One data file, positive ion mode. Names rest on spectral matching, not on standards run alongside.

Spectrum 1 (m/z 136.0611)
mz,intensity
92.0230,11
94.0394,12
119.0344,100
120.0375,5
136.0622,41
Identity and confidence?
The ion is C5H6N5+. Class: Imidazopyrimidines. (p = 1.00). RT 0.3 min.
Peaks: 136.0622 = C5H6N5+ precursor; 119.0344 = C5H3N4+; 94.0394 = C4H4N3+

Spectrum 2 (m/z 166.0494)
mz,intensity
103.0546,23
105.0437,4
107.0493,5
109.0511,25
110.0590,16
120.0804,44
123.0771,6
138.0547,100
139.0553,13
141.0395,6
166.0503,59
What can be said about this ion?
The ion is C8H8NO3+. (p = 0.99). RT 0.5 min.
Peaks: 166.0503 = C8H8NO3+ precursor; 138.0547 = C7H8NO2+; 110.0590 = C6H8NO+; 109.0511 = C6H7NO+•; 107.0493 = C7H7O+
Possible structures for C8H7NO3 [M+H]+ (probability): 21% 2-(1-methyl-6-oxo-3-pyridinyl)-2-oxoacetaldehyde, Cn1cc(C(=O)C=O)ccc1=O; 4% 5-Pyridoxolactone, Cc1ncc2c(c1O)COC2=O; 75% other

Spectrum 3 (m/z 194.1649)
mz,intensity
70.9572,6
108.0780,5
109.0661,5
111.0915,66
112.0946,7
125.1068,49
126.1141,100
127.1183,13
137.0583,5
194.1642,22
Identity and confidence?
The ion is C11H20N3+. (p = 0.99). RT 1.3 min.
Peaks: 194.1642 = C11H20N3+ precursor; 125.1068 = C7H13N2+; 111.0915 = C6H11N2+

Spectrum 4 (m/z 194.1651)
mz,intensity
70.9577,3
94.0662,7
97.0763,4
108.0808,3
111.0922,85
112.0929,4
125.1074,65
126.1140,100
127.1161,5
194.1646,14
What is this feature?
The ion is C11H20N3+. (p = 0.99). RT 1.3 min.
Peaks: 194.1646 = C11H20N3+ precursor; 125.1074 = C7H13N2+; 111.0922 = C6H11N2+; 97.0763 = C5H9N2+

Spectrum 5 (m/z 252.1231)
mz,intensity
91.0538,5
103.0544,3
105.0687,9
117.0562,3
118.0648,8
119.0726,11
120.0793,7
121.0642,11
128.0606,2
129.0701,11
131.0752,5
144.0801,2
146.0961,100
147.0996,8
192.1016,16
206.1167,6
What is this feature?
Ion C13H18NO4+, likely [M+H]+ of C13H17NO4; structure open. Class: Carboxylic acids and derivatives. (p = 1.00). RT 2.4 min.
Peaks: 206.1167 = C12H16NO2+; 192.1016 = C11H14NO2+; 146.0961 = C10H12N+; 129.0701 = C10H9+; 121.0642 = C8H9O+; 119.0726 = C8H9N+•; 118.0648 = C8H8N+; 105.0687 = C8H9+; 91.0538 = C7H7+
Possible structures for C13H17NO4 [M+H]+ (probability): 24% 1-methyl hydrogen 3-phenyl-2(s),2'(s)-iminodipropionate, COC(=O)C(Cc1ccccc1)NC(C)C(=O)O; 76% other

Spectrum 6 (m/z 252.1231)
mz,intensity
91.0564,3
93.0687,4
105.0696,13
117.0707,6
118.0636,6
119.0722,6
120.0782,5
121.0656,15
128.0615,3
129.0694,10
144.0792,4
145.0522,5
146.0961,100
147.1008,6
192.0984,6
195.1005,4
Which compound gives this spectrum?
Ion C13H18NO4+, likely [M+H]+ of C13H17NO4; structure open. Class: Carboxylic acids and derivatives. (p = 0.98). RT 2.5 min.
Peaks: 195.1005 = C11H15O3+; 146.0961 = C10H12N+; 129.0694 = C10H9+; 105.0696 = C8H9+; 93.0687 = C7H9+
Possible structures for C13H17NO4 [M+H]+ (probability): 24% 1-methyl hydrogen 3-phenyl-2(s),2'(s)-iminodipropionate, COC(=O)C(Cc1ccccc1)NC(C)C(=O)O; 76% other

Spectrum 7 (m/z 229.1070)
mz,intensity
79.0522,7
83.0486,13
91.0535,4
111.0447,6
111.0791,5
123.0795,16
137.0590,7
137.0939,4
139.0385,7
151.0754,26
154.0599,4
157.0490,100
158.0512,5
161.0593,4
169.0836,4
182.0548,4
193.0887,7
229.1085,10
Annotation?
Ion C11H17O5+, likely [M+H]+ of C11H16O5; structure open. (p = 0.97). RT 2.6 min.
Peaks: 229.1085 = C11H17O5+ precursor; 161.0593 = C10H9O2+; 157.0490 = C7H9O4+; 151.0754 = C9H11O2+; 139.0385 = C7H7O3+; 137.0590 = C8H9O2+; 123.0795 = C8H11O+; 111.0791 = C7H11O+; 111.0447 = C6H7O2+; 83.0486 = C5H7O+
Possible structures for C11H16O5 [M+H]+ (probability): 15% CCC(C)(O)c1oc(=O)cc(OC)c1CO (in silico); 85% other

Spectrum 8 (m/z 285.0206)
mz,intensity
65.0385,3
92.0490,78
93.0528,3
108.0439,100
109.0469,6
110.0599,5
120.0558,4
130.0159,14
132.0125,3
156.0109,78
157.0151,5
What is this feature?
Level 2: Sulfachloropyridazine | C10H9ClN4O2S | [M+H]+ | Nc1ccc(S(=O)(=O)Nc2ccc(Cl)nn2)cc1. RT 2.8 min.
Peaks: 156.0109 = C6H6NO2S+ (piece *S(=O)(=O)c1ccc(N)cc1); 130.0159 = C4H5ClN3+ (piece *Nc1ccc(Cl)nn1); 120.0558 = C6H6N3+; 110.0599 = C6H8NO+; 108.0439 = C6H6NO+; 92.0490 = C6H6N+ (piece *c1ccc(N)cc1); 65.0385 = C5H5+

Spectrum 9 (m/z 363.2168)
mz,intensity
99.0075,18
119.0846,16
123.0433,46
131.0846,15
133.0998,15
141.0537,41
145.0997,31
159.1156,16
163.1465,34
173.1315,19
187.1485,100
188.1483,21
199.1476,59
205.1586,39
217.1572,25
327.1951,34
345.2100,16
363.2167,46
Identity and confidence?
Ion C21H31O5+, likely [M+H]+ of C21H30O5; structure open. Class: Naphthopyrans. (p = 0.98). RT 3.8 min.
Peaks: 363.2167 = C21H31O5+ precursor; 327.1951 = C21H27O3+; 217.1572 = C15H21O+; 205.1586 = C14H21O+; 199.1476 = C15H19+; 187.1485 = C14H19+; 173.1315 = C13H17+; 159.1156 = C12H15+; 141.0537 = C7H9O3+; 133.0998 = C10H13+; 131.0846 = C10H11+; 119.0846 = C9H11+; 99.0075 = C4H3O3+
Possible structures for C21H30O5 [M+H]+ (probability): 30% CC1CC(=O)C2=C(O1)OC1(C)CCC3(O)C(C)(C)CCC(=O)C3(C)C1C2; 17% Talarolutin A, CC1CC(=O)C2=C(O1)OC1(C)CCC3C(C)(C)C(O)CC(=O)C3(C)C1C2; 53% other

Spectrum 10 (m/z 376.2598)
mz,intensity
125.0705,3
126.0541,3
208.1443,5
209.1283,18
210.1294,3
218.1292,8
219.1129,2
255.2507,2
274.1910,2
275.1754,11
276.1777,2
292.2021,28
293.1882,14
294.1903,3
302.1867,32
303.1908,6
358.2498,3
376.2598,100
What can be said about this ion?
The ion is C21H34N3O3+. (p = 0.94). RT 4.4 min.
Peaks: 376.2598 = C21H34N3O3+ precursor; 302.1867 = C19H26O3+•; 275.1754 = C16H23N2O2+; 274.1910 = C16H24N3O+; 219.1129 = C12H15N2O2+; 218.1292 = C14H18O2+•; 209.1283 = C11H17N2O2+; 208.1443 = C11H18N3O+; 126.0541 = C6H8NO2+; 125.0705 = C6H9N2O+

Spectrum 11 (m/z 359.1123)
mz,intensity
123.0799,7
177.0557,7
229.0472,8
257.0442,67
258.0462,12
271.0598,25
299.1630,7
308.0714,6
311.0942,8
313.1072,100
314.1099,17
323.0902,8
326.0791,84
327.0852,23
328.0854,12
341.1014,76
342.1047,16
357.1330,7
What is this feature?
Ion C19H19O7+, likely [M+H]+ of C19H18O7; structure open. (p = 0.97). RT 4.7 min.
Peaks: 341.1014 = C19H17O6+; 323.0902 = C19H15O5+; 313.1072 = C18H17O5+; 271.0598 = C15H11O5+; 257.0442 = C14H9O5+; 123.0799 = C8H11O+

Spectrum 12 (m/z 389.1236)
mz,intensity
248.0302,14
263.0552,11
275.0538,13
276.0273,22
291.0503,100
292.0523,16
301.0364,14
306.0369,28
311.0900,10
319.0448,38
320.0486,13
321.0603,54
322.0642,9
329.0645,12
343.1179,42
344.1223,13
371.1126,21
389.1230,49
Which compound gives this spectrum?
Ion C20H21O8+, likely [M+H]+ of C20H20O8; structure open. (p = 0.99). RT 4.7 min.
Peaks: 389.1230 = C20H21O8+ precursor; 371.1126 = C20H19O7+; 343.1179 = C19H19O6+; 329.0645 = C17H13O7+; 321.0603 = C15H13O8+; 319.0448 = C15H11O8+; 311.0900 = C18H15O5+; 306.0369 = C14H10O8+•; 291.0503 = C14H11O7+; 275.0538 = C14H11O6+; 263.0552 = C13H11O6+; 248.0302 = C12H8O6+•
Possible structures for C20H20O8 [M+H]+ (probability): 30% peniciherqueinone, COc1c(O)c2c3c(c1O)C(=O)C1(O)C(=C3C(C)=C(O)C2=O)OC(C)C1(C)C; 8% COc1c(O)c2c3c(c1O)C(=O)C1(O)OC(C)C(C)(C)C1=C3C(C)=C(O)C2=O; 62% other

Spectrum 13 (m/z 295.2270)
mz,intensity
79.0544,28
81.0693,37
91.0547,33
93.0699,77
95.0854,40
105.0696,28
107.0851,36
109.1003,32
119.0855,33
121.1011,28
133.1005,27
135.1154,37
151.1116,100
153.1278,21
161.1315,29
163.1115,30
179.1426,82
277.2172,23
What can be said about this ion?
The ion is C18H31O3+. (p = 1.00). RT 5.2 min.
Peaks: 179.1426 = C12H19O+; 163.1115 = C11H15O+; 161.1315 = C12H17+; 153.1278 = C10H17O+; 151.1116 = C10H15O+; 135.1154 = C10H15+; 133.1005 = C10H13+; 121.1011 = C9H13+; 119.0855 = C9H11+; 109.1003 = C8H13+; 107.0851 = C8H11+; 105.0696 = C8H9+; 95.0854 = C7H11+; 93.0699 = C7H9+; 91.0547 = C7H7+; 81.0693 = C6H9+; 79.0544 = C6H7+

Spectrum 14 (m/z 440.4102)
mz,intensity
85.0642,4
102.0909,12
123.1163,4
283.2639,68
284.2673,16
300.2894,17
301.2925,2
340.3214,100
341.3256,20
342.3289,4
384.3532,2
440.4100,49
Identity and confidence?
Ion C27H54NO3+, likely [M+H]+ of C27H53NO3; structure open. (p = 0.95). RT 5.2 min.
Peaks: 440.4100 = C27H54NO3+ precursor; 340.3214 = C21H42NO2+; 300.2894 = C18H38NO2+; 102.0909 = C5H12NO+
Possible structures for C27H53NO3 [M+H]+ (probability): 20% CCCCCCCCCCCCCCCC(=O)OCCN1C(C)(C)CC(O)CC1(C)C (in silico); 80% other

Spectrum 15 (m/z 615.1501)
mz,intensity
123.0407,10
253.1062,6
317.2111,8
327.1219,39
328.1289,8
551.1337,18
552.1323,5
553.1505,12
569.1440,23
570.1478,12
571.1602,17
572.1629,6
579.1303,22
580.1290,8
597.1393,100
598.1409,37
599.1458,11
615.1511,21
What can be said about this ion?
The ion is C33H27O12+. (p = 0.98). RT 5.3 min.
Peaks: 615.1511 = C33H27O12+ precursor; 597.1393 = C33H25O11+; 571.1602 = C32H27O10+; 569.1440 = C32H25O10+; 551.1337 = C32H23O9+; 327.1219 = C19H19O5+; 253.1062 = C13H17O5+

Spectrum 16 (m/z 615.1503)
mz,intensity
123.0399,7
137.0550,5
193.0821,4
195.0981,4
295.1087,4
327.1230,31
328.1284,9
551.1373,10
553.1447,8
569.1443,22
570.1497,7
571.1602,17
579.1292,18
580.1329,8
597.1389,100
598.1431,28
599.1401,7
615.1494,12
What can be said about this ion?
The ion is C33H27O12+. (p = 0.98). RT 5.3 min.
Peaks: 615.1494 = C33H27O12+ precursor; 597.1389 = C33H25O11+; 579.1292 = C33H23O10+; 571.1602 = C32H27O10+; 569.1443 = C32H25O10+; 327.1230 = C19H19O5+

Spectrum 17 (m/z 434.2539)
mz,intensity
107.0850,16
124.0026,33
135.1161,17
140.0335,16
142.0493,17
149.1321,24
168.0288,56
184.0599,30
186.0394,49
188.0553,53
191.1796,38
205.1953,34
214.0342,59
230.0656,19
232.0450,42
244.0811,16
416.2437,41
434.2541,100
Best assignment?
Ion formula probably C24H36NO6+. (p = 0.79). RT 5.5 min.
Peaks: 434.2541 = C24H36NO6+ precursor; 416.2437 = C24H34NO5+; 244.0811 = C10H14NO6+; 230.0656 = C9H12NO6+; 214.0342 = C8H8NO6+; 205.1953 = C15H25+; 191.1796 = C14H23+; 188.0553 = C7H10NO5+; 186.0394 = C7H8NO5+; 184.0599 = C8H10NO4+; 168.0288 = C7H6NO4+; 149.1321 = C11H17+; 142.0493 = C6H8NO3+; 140.0335 = C6H6NO3+; 135.1161 = C10H15+; 107.0850 = C8H11+

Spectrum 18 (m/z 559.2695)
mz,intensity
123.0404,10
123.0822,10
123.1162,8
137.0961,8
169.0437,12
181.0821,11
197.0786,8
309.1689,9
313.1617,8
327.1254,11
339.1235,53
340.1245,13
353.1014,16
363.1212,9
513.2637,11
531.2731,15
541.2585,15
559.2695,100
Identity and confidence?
Ion C25H33F2N10O3+; neutral C25H32F2N10O3, RDBE 14; structure open. RT 5.7 min.
Peaks: 559.2695 = C25H33F2N10O3+ precursor; 541.2585 = C25H31F2N10O2+; 531.2731 = C24H33F2N10O2+; 513.2637 = C24H31F2N10O+; 363.1212 = C13H13F2N10O+; 313.1617 = C13H17N10+; 169.0437 = C12H6F+; 123.1162 = C9H15+; 123.0822 = C5H12FO2+

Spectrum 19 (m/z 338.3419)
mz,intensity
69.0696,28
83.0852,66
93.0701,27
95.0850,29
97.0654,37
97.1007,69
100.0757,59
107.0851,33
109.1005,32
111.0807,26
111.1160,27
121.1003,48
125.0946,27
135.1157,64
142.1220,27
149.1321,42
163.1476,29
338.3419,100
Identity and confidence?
Lipid FA 22:1 amide (C22H43NO, [M+H]+), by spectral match. RT 6.9 min.
Peaks: 338.3419 = C22H44NO+ precursor; 163.1476 = C12H19+; 149.1321 = C11H17+; 142.1220 = C8H16NO+; 135.1157 = C10H15+; 121.1003 = C9H13+; 111.1160 = C8H15+; 111.0807 = C7H11O+; 109.1005 = C8H13+; 107.0851 = C8H11+; 100.0757 = C5H10NO+; 97.1007 = C7H13+; 97.0654 = C6H9O+; 95.0850 = C7H11+; 93.0701 = C7H9+; 83.0852 = C6H11+; 69.0696 = C5H9+

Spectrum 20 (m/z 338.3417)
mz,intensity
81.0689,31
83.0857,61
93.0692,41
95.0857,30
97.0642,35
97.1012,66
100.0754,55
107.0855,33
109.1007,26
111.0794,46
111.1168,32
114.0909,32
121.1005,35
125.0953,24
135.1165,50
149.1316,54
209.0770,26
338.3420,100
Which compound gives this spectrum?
The ion is C22H44NO+. (p = 1.00). RT 6.9 min.
Peaks: 338.3420 = C22H44NO+ precursor; 149.1316 = C11H17+; 135.1165 = C10H15+; 125.0953 = C8H13O+; 121.1005 = C9H13+; 114.0909 = C6H12NO+; 111.1168 = C8H15+; 111.0794 = C7H11O+; 109.1007 = C8H13+; 107.0855 = C8H11+; 100.0754 = C5H10NO+; 97.1012 = C7H13+; 97.0642 = C6H9O+; 95.0857 = C7H11+; 93.0692 = C7H9+; 83.0857 = C6H11+; 81.0689 = C6H9+

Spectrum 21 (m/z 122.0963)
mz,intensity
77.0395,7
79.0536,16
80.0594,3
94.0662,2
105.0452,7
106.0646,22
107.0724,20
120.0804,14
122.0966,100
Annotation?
The ion is C8H12N+. Class: Pyridines and derivatives. (p = 1.00). RT 8.1 min.
Peaks: 122.0966 = C8H12N+ precursor; 107.0724 = C7H9N+•; 106.0646 = C7H8N+; 79.0536 = C6H7+

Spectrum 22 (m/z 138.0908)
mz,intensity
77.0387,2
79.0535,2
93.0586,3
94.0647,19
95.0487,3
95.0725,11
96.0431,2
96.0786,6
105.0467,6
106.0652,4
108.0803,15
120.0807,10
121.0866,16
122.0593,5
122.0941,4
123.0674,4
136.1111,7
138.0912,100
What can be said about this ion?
Ion C8H12NO+, likely [M+H]+ of C8H11NO; structure open. (p = 0.90). RT 9.2 min.
Peaks: 138.0912 = C8H12NO+ precursor; 123.0674 = C7H9NO+•; 122.0593 = C7H8NO+; 120.0807 = C8H10N+; 108.0803 = C7H10N+; 106.0652 = C7H8N+; 96.0431 = C5H6NO+; 95.0487 = C6H7O+; 94.0647 = C6H8N+; 79.0535 = C6H7+; 77.0387 = C6H5+

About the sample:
Organism: Mortierella alpina
MS platform: impact HD
Preparation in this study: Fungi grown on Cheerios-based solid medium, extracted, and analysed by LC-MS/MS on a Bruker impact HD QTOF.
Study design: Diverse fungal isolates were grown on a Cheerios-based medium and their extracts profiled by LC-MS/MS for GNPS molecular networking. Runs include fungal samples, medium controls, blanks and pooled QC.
This injection: material: fungal culture extract; medium: Cheerios-based medium
Study: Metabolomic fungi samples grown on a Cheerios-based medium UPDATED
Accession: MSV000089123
